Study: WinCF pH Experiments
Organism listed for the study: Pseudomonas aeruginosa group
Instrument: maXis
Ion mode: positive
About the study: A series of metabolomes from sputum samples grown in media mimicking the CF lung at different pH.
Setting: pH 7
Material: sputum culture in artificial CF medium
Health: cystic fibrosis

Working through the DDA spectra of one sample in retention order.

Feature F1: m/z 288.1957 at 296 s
288.196 144 C18H26NO2+ (precursor)
271.192 232 C18H25NO+•
270.185 999 C18H24NO+ (H2O lost)
269.171 108
199.094 187
198.091 103
186.088 151
185.082 216
184.075 108
176.072 116
172.076 212 C11H10NO+ (C7H16O lost)
162.053 160
160.075 244 C10H10NO+ (C8H16O lost)
159.067 858 C10H9NO+•
158.062 265
133.956 104
105.069 92 C8H9+ (C10H17NO2 lost)
97.992 275
Which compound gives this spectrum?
Ion formula C18H26NO2+; adduct and structure open. Estimated probability 0.99.

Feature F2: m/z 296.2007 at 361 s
296.203 112 C20H26NO+ (precursor)
242.152 77
229.049 82
224.108 94
212.108 74 C14H14NO+ (C6H12 lost)
210.087 141
199.101 111
186.128 77 C13H16N+ (C7H10O lost)
186.088 148
185.083 921 C12H11NO+•
184.077 999 C12H10NO+ (C8H16 lost)
174.089 97
173.082 80
172.076 193 C11H10NO+ (C9H16 lost)
168.082 89 C12H10N+ (C8H16O lost)
160.075 127 C10H10NO+ (C10H16 lost)
159.068 825 C10H9NO+•
133.106 68
What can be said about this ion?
The ion is best explained as C20H26NO+.

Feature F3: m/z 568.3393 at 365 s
491.245 130
480.362 127 C28H51NO3P+ (C2O4 lost)
385.191 107
354.355 109
351.215 111
343.215 113 C21H29NO3+•
327.339 159
295.093 109 C11H20O7P+
267.166 132
256.294 120
241.046 122 C7H14O7P+
199.038 122 C12H7O3+
185.083 111 C12H11NO+•
184.073 999 C5H15NO4P+
183.151 120
125.098 118
125.002 113
104.105 183
Best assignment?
Ion formula C30H51NO7P+; adduct and structure open. Class: Glycerophospholipids. Estimated probability 0.91.

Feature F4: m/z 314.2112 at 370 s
314.211 398 C20H28NO2+ (precursor)
296.200 119 C20H26NO+ (H2O lost)
212.111 156
200.111 109
198.091 326 C13H12NO+ (C7H16O lost)
188.069 210 C11H10NO2+ (C9H18 lost)
186.088 175
184.076 132 C12H10NO+ (C8H18O lost)
183.067 206 C12H9NO+•
175.063 331 C10H9NO2+•
174.050 111
173.081 112
172.076 642 C11H10NO+ (C9H18O lost)
162.055 368 C9H8NO2+ (C11H20 lost)
160.076 272 C10H10NO+ (C10H18O lost)
159.067 999 C10H9NO+•
146.059 161 C9H8NO+ (C11H20O lost)
95.085 119
What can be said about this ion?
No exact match. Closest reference: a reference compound, CCCCCC=CCc1c(C)c(O)c2ccccc2[n+]1[O-] ([M+H]+ 286.1802), shifted by +28.0313 (+C2H4). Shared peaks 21, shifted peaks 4. Formula C20H27NO2, [M+H]+. The link is tentative.

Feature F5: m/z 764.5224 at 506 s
723.493 93 C41H72O8P+ (C2H3N lost)
627.529 91
624.505 147
623.502 500 C41H67O4+ (C2H8NO4P lost)
408.325 97
407.316 213 C25H43O4+
406.339 120
405.330 93
385.281 154
381.295 145
354.288 98
313.273 183 C19H37O3+
257.189 96 C18H25O+
219.173 271 C15H23O+
186.078 218
185.074 364
184.073 999 C5H15NO4P+
164.010 178 C4H7NO4P+
What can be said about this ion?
Ion formula C43H75NO8P+; adduct and structure open. Estimated probability 0.93.

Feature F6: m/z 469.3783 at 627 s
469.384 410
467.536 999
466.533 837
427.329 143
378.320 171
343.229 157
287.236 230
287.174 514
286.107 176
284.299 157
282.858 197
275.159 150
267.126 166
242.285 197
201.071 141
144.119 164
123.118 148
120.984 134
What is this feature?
Unassigned.

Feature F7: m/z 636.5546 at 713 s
634.587 76
633.694 75
602.518 102
601.515 162 C39H69O4+ (H2O + NH3 lost)
593.487 72
482.530 79 C32H68NO+ (C7H6O4 lost)
340.290 279
339.289 701 C21H39O3+
338.276 222
337.335 85
337.274 999 C21H37O3+
282.311 98
282.281 82
265.269 147
264.266 276
207.806 77
181.123 113 C11H17O2+
133.086 76
Identity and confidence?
diacylglycerol; DG 18:1_18:2; C39H70O5; [M+NH4]+.

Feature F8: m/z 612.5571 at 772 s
610.616 82
609.548 199
578.527 108
577.530 124
341.301 98
340.293 135
339.291 662 C21H39O3+
315.279 85
314.273 184
313.275 999
311.272 94 C23H35+
287.844 82
266.270 82
265.256 83
255.124 83
252.274 80
247.240 94 C18H31+
133.087 99
What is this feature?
Ion formula C37H74NO5+; adduct and structure open. Estimated probability 0.98.
